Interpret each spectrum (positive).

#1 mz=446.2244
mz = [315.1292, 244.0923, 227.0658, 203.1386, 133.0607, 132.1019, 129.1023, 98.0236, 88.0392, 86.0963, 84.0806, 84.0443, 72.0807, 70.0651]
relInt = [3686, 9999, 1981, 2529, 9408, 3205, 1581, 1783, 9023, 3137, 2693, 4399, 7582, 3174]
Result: C18H32N5O8+; most likely C18H31N5O8 as [M+H]+. No structure assigned. Retention time: 3.4 min.
Peaks: 70.0651 = C4H8N+; 72.0807 = C4H10N+; 84.0443 = C4H6NO+; 84.0806 = C5H10N+; 86.0963 = C5H12N+; 88.0392 = C3H6NO2+; 98.0236 = C4H4NO2+; 129.1023 = C6H13N2O+; 132.1019 = C6H14NO2+; 133.0607 = C4H9N2O3+; 203.1386 = C9H19N2O3+; 227.0658 = C9H11N2O5+; 244.0923 = C9H14N3O5+; 315.1292 = C12H19N4O6+
Structure candidates for C18H31N5O8 [M+H]+, most likely first: CC(C)CC(NC(=O)C(C)NC(=O)C(CCC(N)=O)NC(=O)C(N)CC(=O)O)C(=O)O (in silico), p=0.11; CCC(C)C(NC(=O)C(C)NC(=O)C(CCC(N)=O)NC(=O)C(N)CC(=O)O)C(=O)O (in silico), p=0.04; something else, p=0.85

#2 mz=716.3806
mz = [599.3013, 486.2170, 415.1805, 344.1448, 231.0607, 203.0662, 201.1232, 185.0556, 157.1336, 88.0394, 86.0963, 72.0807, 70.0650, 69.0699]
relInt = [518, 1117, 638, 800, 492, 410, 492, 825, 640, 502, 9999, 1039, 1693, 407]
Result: C31H54N7O12+; most likely C31H53N7O12 as [M+H]+. No structure assigned. Retention time: 4.5 min.
Peaks: 69.0699 = C5H9+; 70.0650 = C4H8N+; 72.0807 = C4H10N+; 86.0963 = C5H12N+; 88.0394 = C3H6NO2+; 157.1336 = C8H17N2O+; 185.0556 = C7H9N2O4+; 201.1232 = C9H17N2O3+; 203.0662 = C7H11N2O5+; 231.0607 = C8H11N2O6+; 344.1448 = C14H22N3O7+; 599.3013 = C26H43N6O10+

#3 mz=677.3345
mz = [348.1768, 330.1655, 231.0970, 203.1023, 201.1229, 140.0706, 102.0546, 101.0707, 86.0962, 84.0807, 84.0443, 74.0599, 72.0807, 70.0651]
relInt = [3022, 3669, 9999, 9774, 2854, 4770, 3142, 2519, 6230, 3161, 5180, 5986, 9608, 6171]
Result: C28H49N6O13+; most likely C28H48N6O13 as [M+H]+. No structure assigned. Class: Carboxylic acids and derivatives. Retention time: 3.8 min.
Peaks: 70.0651 = C4H8N+; 72.0807 = C4H10N+; 74.0599 = C3H8NO+; 84.0443 = C4H6NO+; 84.0807 = C5H10N+; 86.0962 = C5H12N+; 101.0707 = C4H9N2O+; 102.0546 = C4H8NO2+; 140.0706 = C7H10NO2+; 201.1229 = C9H17N2O3+; 203.1023 = C8H15N2O4+; 231.0970 = C9H15N2O5+; 330.1655 = C14H24N3O6+; 348.1768 = C14H26N3O7+
Structure candidates for C28H48N6O13 [M+H]+, most likely first: CC(C)CC(NC(=O)C(CC(=O)O)NC(=O)C(NC(=O)C(NC(=O)C(CCC(=O)O)NC(=O)C(N)C(C)O)C(C)C)C(C)O)C(=O)O (in silico), p=0.14; something else, p=0.86

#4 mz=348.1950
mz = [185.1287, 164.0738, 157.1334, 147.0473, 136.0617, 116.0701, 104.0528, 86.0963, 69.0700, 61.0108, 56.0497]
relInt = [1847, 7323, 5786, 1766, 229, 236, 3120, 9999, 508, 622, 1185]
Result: C15H30N3O4S+; most likely C15H29N3O4S as [M+H]+. No structure assigned. Retention time: 4.2 min.
Peaks: 56.0497 = C3H6N+; 61.0108 = C2H5S+; 69.0700 = C5H9+; 86.0963 = C5H12N+; 104.0528 = C4H10NS+; 147.0473 = C6H11O2S+; 157.1334 = C8H17N2O+; 164.0738 = C6H14NO2S+; 185.1287 = C9H17N2O2+
Structure candidates for C15H29N3O4S [M+H]+, most likely first: CCC(C)C(NC(=O)C(C)N)C(=O)NC(CCSC)C(=O)OC (in silico), p=0.11; something else, p=0.89

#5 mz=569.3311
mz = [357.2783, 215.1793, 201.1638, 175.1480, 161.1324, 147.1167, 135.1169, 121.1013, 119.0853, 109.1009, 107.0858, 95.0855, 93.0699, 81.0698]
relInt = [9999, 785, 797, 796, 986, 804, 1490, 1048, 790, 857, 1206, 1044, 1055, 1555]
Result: Formula C30H48O10, ion [M+H]+. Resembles 23-carboxy-7-hydroxy-24-norcholan-3-yl b-D-glucopyranosiduronic acid (CC(CCC(=O)O)C1CCC2C3C(O)CC4CC(OC5OC(C(=O)O)C(O)C(O)C5O)CCC4(C)C3CCC12C) but not peak for peak; possibly an isomer. Ambiguous: CC(CCC(=O)O)C1CCC2C3CCC4CC(OC5OC(C(=O)O)C(O)C(O)C5O)CCC4(C)C3CC(O)C12C fits too. Retention time: 6.1 min.
Peaks: 107.0858 = C8H11+; 109.1009 = C8H13+; 121.1013 = C9H13+; 135.1169 = C10H15+; 147.1167 = C11H15+; 161.1324 = C12H17+; 175.1480 = C13H19+; 201.1638 = C15H21+; 215.1793 = C16H23+; 357.2783 = C24H37O2+

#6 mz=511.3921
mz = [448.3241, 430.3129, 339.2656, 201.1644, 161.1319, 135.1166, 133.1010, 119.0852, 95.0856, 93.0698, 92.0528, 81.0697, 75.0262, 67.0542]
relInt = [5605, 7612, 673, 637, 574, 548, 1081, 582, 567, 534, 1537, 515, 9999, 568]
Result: Ion formula probably C29H55N2O3S+. Retention time: 7.0 min.
Peaks: 67.0542 = C5H7+; 75.0262 = C3H7S+; 81.0697 = C6H9+; 92.0528 = C3H10NS+; 93.0698 = C7H9+; 95.0856 = C7H11+; 119.0852 = C9H11+; 133.1010 = C10H13+; 135.1166 = C10H15+; 161.1319 = C12H17+; 201.1644 = C15H21+; 430.3129 = C27H44NOS+ (C2H11NO2 lost); 448.3241 = C27H46NO2S+ (C2H9NO lost)

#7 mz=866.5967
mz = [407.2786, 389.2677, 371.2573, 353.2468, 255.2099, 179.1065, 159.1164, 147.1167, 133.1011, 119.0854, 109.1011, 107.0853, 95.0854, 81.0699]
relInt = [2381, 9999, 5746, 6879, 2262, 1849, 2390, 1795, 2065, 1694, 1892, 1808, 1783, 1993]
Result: Composition C48H84NO12+; not identified further. This ion alone may not settle the call. Retention time: 5.2 min.
Peaks: 81.0699 = C6H9+; 95.0854 = C7H11+; 107.0853 = C8H11+; 109.1011 = C8H13+; 119.0854 = C9H11+; 133.1011 = C10H13+; 147.1167 = C11H15+; 159.1164 = C12H15+; 179.1065 = C11H15O2+; 255.2099 = C19H27+; 353.2468 = C24H33O2+; 371.2573 = C24H35O3+; 389.2677 = C24H37O4+; 407.2786 = C24H39O5+

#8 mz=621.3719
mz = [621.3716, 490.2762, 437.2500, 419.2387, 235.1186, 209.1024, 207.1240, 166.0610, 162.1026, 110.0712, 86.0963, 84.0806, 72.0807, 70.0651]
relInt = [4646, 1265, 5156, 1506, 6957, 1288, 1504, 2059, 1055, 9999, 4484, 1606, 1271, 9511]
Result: C29H49N8O7+; most likely C29H48N8O7 as [M+H]+. No structure assigned. Class: Polypeptides. Retention time: 3.8 min.
Peaks: 70.0651 = C4H8N+; 72.0807 = C4H10N+; 84.0806 = C5H10N+; 86.0963 = C5H12N+; 110.0712 = C5H8N3+; 162.1026 = C9H12N3+; 166.0610 = C7H8N3O2+; 207.1240 = C10H15N4O+; 235.1186 = C11H15N4O2+; 419.2387 = C20H31N6O4+; 437.2500 = C20H33N6O5+; 490.2762 = C23H36N7O5+; 621.3716 = C29H49N8O7+ precursor

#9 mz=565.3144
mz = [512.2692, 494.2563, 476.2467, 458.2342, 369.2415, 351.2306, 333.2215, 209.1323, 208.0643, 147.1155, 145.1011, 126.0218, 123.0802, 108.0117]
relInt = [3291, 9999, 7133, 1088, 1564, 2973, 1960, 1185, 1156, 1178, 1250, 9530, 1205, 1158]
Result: C26H49N2O9S+; most likely C26H45NO9S as [M+NH4]+. No structure assigned. Class: Steroids and steroid derivatives. Retention time: 4.8 min.
Peaks: 108.0117 = C2H6NO2S+; 123.0802 = C8H11O+; 126.0218 = C2H8NO3S+; 145.1011 = C11H13+; 208.0643 = C7H14NO4S+; 333.2215 = C16H33N2O3S+; 458.2342 = C23H38O7S+•; 476.2467 = C26H38NO5S+ (H11NO4 lost); 494.2563 = C26H40NO6S+ (H9NO3 lost)

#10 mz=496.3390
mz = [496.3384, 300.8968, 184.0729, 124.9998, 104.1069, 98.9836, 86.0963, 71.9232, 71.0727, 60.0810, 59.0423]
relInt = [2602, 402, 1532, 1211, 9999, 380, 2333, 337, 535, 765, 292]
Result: C24H51NO7P, seen as [M]+: LPC 16:0. The spectrum gives chain length, not branching or attachment site. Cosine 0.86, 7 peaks. Retention time: 6.8 min.
Peaks: 60.0810 = C3H10N+; 86.0963 = C5H12N+; 98.9836 = H4O4P+; 104.1069 = C5H14NO+; 124.9998 = C2H6O4P+; 184.0729 = C5H15NO4P+; 496.3384 = C24H51NO7P+ precursor

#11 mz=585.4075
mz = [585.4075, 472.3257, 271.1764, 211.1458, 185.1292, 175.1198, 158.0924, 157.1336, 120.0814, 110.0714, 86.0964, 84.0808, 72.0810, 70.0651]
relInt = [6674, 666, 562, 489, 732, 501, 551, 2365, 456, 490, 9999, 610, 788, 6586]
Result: C27H53N8O6+; most likely C27H52N8O6 as [M+H]+. No structure assigned. Retention time: 4.2 min.
Peaks: 70.0651 = C4H8N+; 72.0810 = C4H10N+; 84.0808 = C5H10N+; 86.0964 = C5H12N+; 110.0714 = C5H8N3+; 120.0814 = C8H10N+; 157.1336 = C8H17N2O+; 158.0924 = C6H12N3O2+; 185.1292 = C9H17N2O2+; 271.1764 = C12H23N4O3+; 585.4075 = C27H53N8O6+ precursor

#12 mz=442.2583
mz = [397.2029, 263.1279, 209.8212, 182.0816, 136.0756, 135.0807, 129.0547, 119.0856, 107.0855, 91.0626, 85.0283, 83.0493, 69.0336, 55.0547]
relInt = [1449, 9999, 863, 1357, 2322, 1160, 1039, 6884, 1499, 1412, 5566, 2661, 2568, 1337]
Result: Formula only (level 4): ion C26H36NO5+; adduct uncertain. Retention time: 7.7 min.
Peaks: 55.0547 = C4H7+; 69.0336 = C4H5O+; 83.0493 = C5H7O+; 85.0283 = C4H5O2+; 107.0855 = C8H11+; 119.0856 = C9H11+; 129.0547 = C6H9O3+; 135.0807 = C9H11O+; 136.0756 = C8H10NO+; 182.0816 = C9H12NO3+; 263.1279 = C15H19O4+

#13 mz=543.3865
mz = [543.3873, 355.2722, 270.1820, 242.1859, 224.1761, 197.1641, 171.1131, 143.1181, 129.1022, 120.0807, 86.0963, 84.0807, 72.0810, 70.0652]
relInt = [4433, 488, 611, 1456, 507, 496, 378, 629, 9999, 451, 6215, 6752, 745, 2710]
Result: C26H51N6O6+; most likely C26H50N6O6 as [M+H]+. No structure assigned. Retention time: 4.2 min.
Peaks: 70.0652 = C4H8N+; 72.0810 = C4H10N+; 84.0807 = C5H10N+; 86.0963 = C5H12N+; 120.0807 = C8H10N+; 129.1022 = C6H13N2O+; 143.1181 = C7H15N2O+; 197.1641 = C11H21N2O+; 224.1761 = C12H22N3O+; 242.1859 = C12H24N3O2+; 543.3873 = C26H51N6O6+ precursor

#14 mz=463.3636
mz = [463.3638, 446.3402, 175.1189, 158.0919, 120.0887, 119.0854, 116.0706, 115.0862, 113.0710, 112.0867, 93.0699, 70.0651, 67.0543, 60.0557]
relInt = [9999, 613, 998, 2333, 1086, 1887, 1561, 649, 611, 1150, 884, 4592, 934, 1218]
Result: C26H47N4O3+; most likely C26H46N4O3 as [M+H]+. No structure assigned. Retention time: 6.9 min.
Peaks: 67.0543 = C5H7+; 70.0651 = C4H8N+; 93.0699 = C7H9+; 112.0867 = C5H10N3+; 113.0710 = C5H9N2O+; 115.0862 = C5H11N2O+; 116.0706 = C5H10NO2+; 119.0854 = C9H11+; 158.0919 = C6H12N3O2+; 175.1189 = C6H15N4O2+; 463.3638 = C26H47N4O3+ precursor

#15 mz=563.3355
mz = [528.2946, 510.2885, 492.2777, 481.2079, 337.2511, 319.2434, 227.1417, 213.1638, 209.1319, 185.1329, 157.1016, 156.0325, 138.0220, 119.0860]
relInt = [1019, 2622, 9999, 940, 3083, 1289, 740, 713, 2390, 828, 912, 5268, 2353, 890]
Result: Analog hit: Cys-CA | CC(CCC(=O)NC(CS)C(=O)O)C1CCC2C3C(O)CC4CC(O)CCC4(C)C3CC(O)C12C | [M+NH4]+ | delta +34.0055 | +H2O2. So [M+NH4]+ of C27H47NO8S. Treat the relationship as a lead only. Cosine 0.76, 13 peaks. Retention time: 5.5 min.
Peaks: 119.0860 = C9H11+; 156.0325 = C3H10NO4S+; 157.1016 = C12H13+; 185.1329 = C14H17+; 213.1638 = C16H21+; 492.2777 = C27H42NO5S+ (H9NO3 lost); 510.2885 = C27H44NO6S+ (2 H2O + NH3 lost)

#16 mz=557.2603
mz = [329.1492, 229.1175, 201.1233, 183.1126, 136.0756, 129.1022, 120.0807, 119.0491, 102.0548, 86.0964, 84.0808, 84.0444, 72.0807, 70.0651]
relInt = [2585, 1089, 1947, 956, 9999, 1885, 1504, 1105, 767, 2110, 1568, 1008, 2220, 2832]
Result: C28H37N4O8+; most likely C28H36N4O8 as [M+H]+. No structure assigned. Class: Polypeptides. Retention time: 4.2 min.
Peaks: 70.0651 = C4H8N+; 72.0807 = C4H10N+; 84.0444 = C4H6NO+; 84.0808 = C5H10N+; 86.0964 = C5H12N+; 102.0548 = C4H8NO2+; 119.0491 = C8H7O+; 120.0807 = C8H10N+; 129.1022 = C6H13N2O+; 136.0756 = C8H10NO+; 183.1126 = C9H15N2O2+; 201.1233 = C9H17N2O3+; 229.1175 = C10H17N2O4+; 329.1492 = C18H21N2O4+
Structure candidates for C28H36N4O8 [M+H]+, most likely first: CC(C)C(NC(=O)C(N)CCC(=O)O)C(=O)NC(Cc1ccc(O)cc1)C(=O)NC(Cc1ccccc1)C(=O)O (in silico), p=0.20; something else, p=0.80

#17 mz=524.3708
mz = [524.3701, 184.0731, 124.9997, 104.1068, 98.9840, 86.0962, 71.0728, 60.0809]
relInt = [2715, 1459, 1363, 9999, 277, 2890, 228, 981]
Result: C26H54NO7P, seen as [M+H]+: LPC 18:0. The spectrum gives chain length, not branching or attachment site. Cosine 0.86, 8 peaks. Retention time: 7.4 min.
Peaks: 86.0962 = C5H12N+; 98.9840 = H4O4P+; 104.1068 = C5H14NO+; 124.9997 = C2H6O4P+; 184.0731 = C5H15NO4P+; 524.3701 = C26H55NO7P+ precursor

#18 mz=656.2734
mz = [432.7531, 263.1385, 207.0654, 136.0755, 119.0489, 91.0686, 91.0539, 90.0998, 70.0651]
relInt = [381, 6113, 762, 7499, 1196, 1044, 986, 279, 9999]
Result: C32H42N5O8S+; most likely C32H41N5O8S as [M+H]+. No structure assigned. Class: Carboxylic acids and derivatives. Retention time: 4.9 min.
Peaks: 70.0651 = C4H8N+; 91.0539 = C7H7+; 119.0489 = C8H7O+; 136.0755 = C8H10NO+; 263.1385 = C14H19N2O3+

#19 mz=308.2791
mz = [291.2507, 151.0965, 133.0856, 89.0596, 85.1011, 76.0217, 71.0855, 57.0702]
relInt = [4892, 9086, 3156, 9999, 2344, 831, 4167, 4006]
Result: C16H38NO4+; most likely C16H34O4 as [M+NH4]+. No structure assigned. Retention time: 7.6 min.
Peaks: 57.0702 = C4H9+; 71.0855 = C5H11+; 85.1011 = C6H13+; 151.0965 = C6H15O4+
Structure candidates for C16H34O4 [M+NH4]+, most likely first: 2-[2-(2-decoxyethoxy)ethoxy]ethanol, CCCCCCCCCCOCCOCCOCCO, p=0.49; 2-[2-[2-(8-methylnonoxy)ethoxy]ethoxy]ethanol, CC(C)CCCCCCCOCCOCCOCCO, p=0.14; 2-[2-[2-(3-methylnonoxy)ethoxy]ethoxy]ethanol, CCCCCCC(C)CCOCCOCCOCCO, p=0.06; 2-[2-[2-(7-methylnonoxy)ethoxy]ethoxy]ethanol, CCC(C)CCCCCCOCCOCCOCCO, p=0.04; something else, p=0.27

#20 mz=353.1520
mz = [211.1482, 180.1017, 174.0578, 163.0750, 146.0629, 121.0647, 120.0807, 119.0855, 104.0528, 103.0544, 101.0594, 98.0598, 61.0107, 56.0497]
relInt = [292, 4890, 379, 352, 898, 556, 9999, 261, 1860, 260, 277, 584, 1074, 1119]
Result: C17H25N2O4S+; most likely C17H24N2O4S as [M+H]+. No structure assigned. Class: Carboxylic acids and derivatives. Retention time: 5.3 min.
Peaks: 56.0497 = C3H6N+; 61.0107 = C2H5S+; 98.0598 = C5H8NO+; 104.0528 = C4H10NS+; 120.0807 = C8H10N+; 121.0647 = C8H9O+; 146.0629 = C6H12NOS+; 180.1017 = C10H14NO2+
Structure candidates for C17H24N2O4S [M+H]+, most likely first: COC(=O)C(Cc1ccccc1)NC(=O)C(CCSC)NC(C)=O (in silico), p=0.23; something else, p=0.77

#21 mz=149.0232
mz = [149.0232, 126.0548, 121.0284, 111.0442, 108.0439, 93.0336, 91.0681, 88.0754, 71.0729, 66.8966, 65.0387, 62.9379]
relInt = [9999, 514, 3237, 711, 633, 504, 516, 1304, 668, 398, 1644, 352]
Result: Composition C8H5O3+; not identified further. Retention time: 6.3 min.
Peaks: 65.0387 = C5H5+ (C3O3 lost); 93.0336 = C6H5O+ (C2O2 lost); 121.0284 = C7H5O2+ (CO lost); 149.0232 = C8H5O3+ precursor

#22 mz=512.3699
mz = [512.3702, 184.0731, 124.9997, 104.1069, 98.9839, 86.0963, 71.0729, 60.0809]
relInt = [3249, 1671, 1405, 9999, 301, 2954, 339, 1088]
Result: Composition C25H55NO7P+; not identified further. Class: Glycerophospholipids. Retention time: 7.6 min.
Peaks: 60.0809 = C3H10N+; 86.0963 = C5H12N+; 104.1069 = C5H14NO+; 124.9997 = C2H6O4P+; 184.0731 = C5H15NO4P+; 512.3702 = C25H55NO7P+ precursor

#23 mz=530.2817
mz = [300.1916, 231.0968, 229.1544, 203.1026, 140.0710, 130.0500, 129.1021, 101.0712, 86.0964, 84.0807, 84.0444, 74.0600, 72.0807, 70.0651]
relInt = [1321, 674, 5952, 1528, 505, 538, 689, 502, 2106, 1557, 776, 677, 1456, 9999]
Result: C23H40N5O9+; most likely C23H39N5O9 as [M+H]+. No structure assigned. Retention time: 3.7 min.
Peaks: 70.0651 = C4H8N+; 72.0807 = C4H10N+; 74.0600 = C3H8NO+; 84.0444 = C4H6NO+; 84.0807 = C5H10N+; 86.0964 = C5H12N+; 101.0712 = C4H9N2O+; 129.1021 = C6H13N2O+; 130.0500 = C5H8NO3+; 140.0710 = C7H10NO2+; 203.1026 = C8H15N2O4+; 229.1544 = C11H21N2O3+; 231.0968 = C9H15N2O5+; 300.1916 = C14H26N3O4+

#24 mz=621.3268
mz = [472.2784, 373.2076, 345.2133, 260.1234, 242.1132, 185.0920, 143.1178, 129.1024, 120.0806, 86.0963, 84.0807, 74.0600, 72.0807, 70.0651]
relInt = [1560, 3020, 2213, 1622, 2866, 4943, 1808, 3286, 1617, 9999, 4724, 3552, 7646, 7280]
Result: C26H49N6O9S+; most likely C26H48N6O9S as [M+H]+. No structure assigned. Retention time: 4.1 min.
Peaks: 70.0651 = C4H8N+; 72.0807 = C4H10N+; 74.0600 = C3H8NO+; 84.0807 = C5H10N+; 86.0963 = C5H12N+; 120.0806 = C8H10N+; 129.1024 = C6H13N2O+; 143.1178 = C7H15N2O+; 185.0920 = C8H13N2O3+; 242.1132 = C10H16N3O4+; 260.1234 = C10H18N3O5+; 345.2133 = C15H29N4O5+; 373.2076 = C16H29N4O6+; 472.2784 = C18H42N5O7S+

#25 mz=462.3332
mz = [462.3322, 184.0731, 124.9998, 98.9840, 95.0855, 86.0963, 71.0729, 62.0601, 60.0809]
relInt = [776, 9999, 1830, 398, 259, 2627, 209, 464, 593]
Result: Composition C24H49NO5P+; not identified further. Retention time: 7.1 min.
Peaks: 60.0809 = C3H10N+; 62.0601 = C2H8NO+; 86.0963 = C5H12N+; 124.9998 = C2H6O4P+; 184.0731 = C5H15NO4P+; 462.3322 = C24H49NO5P+ precursor

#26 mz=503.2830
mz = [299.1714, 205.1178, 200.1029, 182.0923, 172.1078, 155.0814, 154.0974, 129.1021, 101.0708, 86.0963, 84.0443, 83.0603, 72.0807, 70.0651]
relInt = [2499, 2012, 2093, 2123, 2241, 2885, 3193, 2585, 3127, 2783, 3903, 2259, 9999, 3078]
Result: C21H39N6O8+; most likely C21H38N6O8 as [M+H]+. No structure assigned. Class: Carboxylic acids and derivatives. Retention time: 3.5 min.
Peaks: 70.0651 = C4H8N+; 72.0807 = C4H10N+; 83.0603 = C4H7N2+; 84.0443 = C4H6NO+; 86.0963 = C5H12N+; 101.0708 = C4H9N2O+; 129.1021 = C6H13N2O+; 154.0974 = C7H12N3O+; 155.0814 = C7H11N2O2+; 172.1078 = C7H14N3O2+; 182.0923 = C8H12N3O2+; 200.1029 = C8H14N3O3+; 205.1178 = C8H17N2O4+; 299.1714 = C13H23N4O4+
Structure candidates for C21H38N6O8 [M+H]+, most likely first: CC(NC(=O)C(N)CCC(N)=O)C(=O)NC(C(=O)NC(CO)C(=O)NC(C(=O)O)C(C)C)C(C)C (in silico), p=0.22; something else, p=0.78

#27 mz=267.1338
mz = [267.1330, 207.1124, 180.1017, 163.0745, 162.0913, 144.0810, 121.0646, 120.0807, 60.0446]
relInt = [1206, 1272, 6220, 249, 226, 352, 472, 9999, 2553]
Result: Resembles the [M+H]+ spectrum of 3-hydroxypentanoyl phenylalanine (CCC(O)CC(=O)NC(Cc1ccccc1)C(=O)O, m/z 266.1387); the precursor differs by +N -CH. So [M+H]+ of C13H18N2O4. The scaffold is a hypothesis. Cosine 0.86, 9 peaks. Retention time: 3.8 min.
Peaks: 60.0446 = C2H6NO+; 120.0807 = C8H10N+; 121.0646 = C8H9O+; 163.0745 = C10H11O2+; 180.1017 = C10H14NO2+ (C3H5NO2 lost); 207.1124 = C11H15N2O2+ (C2H4O2 lost); 267.1330 = C13H19N2O4+ precursor

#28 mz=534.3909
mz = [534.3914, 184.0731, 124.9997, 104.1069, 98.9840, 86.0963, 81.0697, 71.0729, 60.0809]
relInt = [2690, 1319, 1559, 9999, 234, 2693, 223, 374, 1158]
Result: Composition C28H57NO6P+; not identified further. Retention time: 8.1 min.
Peaks: 60.0809 = C3H10N+; 86.0963 = C5H12N+; 104.1069 = C5H14NO+; 124.9997 = C2H6O4P+; 184.0731 = C5H15NO4P+; 534.3914 = C28H57NO6P+ precursor

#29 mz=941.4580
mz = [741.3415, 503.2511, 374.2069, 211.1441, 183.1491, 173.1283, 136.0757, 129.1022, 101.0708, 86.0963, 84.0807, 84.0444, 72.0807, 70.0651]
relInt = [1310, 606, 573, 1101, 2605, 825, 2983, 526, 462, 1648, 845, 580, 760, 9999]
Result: C45H65N8O14+; most likely C45H64N8O14 as [M+H]+. No structure assigned. Retention time: 4.1 min.
Peaks: 70.0651 = C4H8N+; 72.0807 = C4H10N+; 84.0444 = C4H6NO+; 84.0807 = C5H10N+; 86.0963 = C5H12N+; 101.0708 = C4H9N2O+; 129.1022 = C6H13N2O+; 136.0757 = C8H10NO+; 173.1283 = C8H17N2O2+; 183.1491 = C10H19N2O+; 211.1441 = C11H19N2O2+; 374.2069 = C20H28N3O4+; 741.3415 = C31H49N8O13+

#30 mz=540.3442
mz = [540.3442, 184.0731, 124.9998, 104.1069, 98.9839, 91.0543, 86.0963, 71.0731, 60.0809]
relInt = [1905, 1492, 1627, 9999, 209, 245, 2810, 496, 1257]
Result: Composition C29H51NO6P+; not identified further. Retention time: 7.2 min.
Peaks: 60.0809 = C3H10N+; 86.0963 = C5H12N+; 104.1069 = C5H14NO+; 124.9998 = C2H6O4P+; 184.0731 = C5H15NO4P+; 540.3442 = C29H51NO6P+ precursor

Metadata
Sample origin: Mus musculus
Instrument: Q Exactive
Material: jejunum
Extract: 70% methanol
Genotype: Baat knockout
Title: BAAT knockout mouse metabolome
Tags: Mouse, bile acid, BAAT
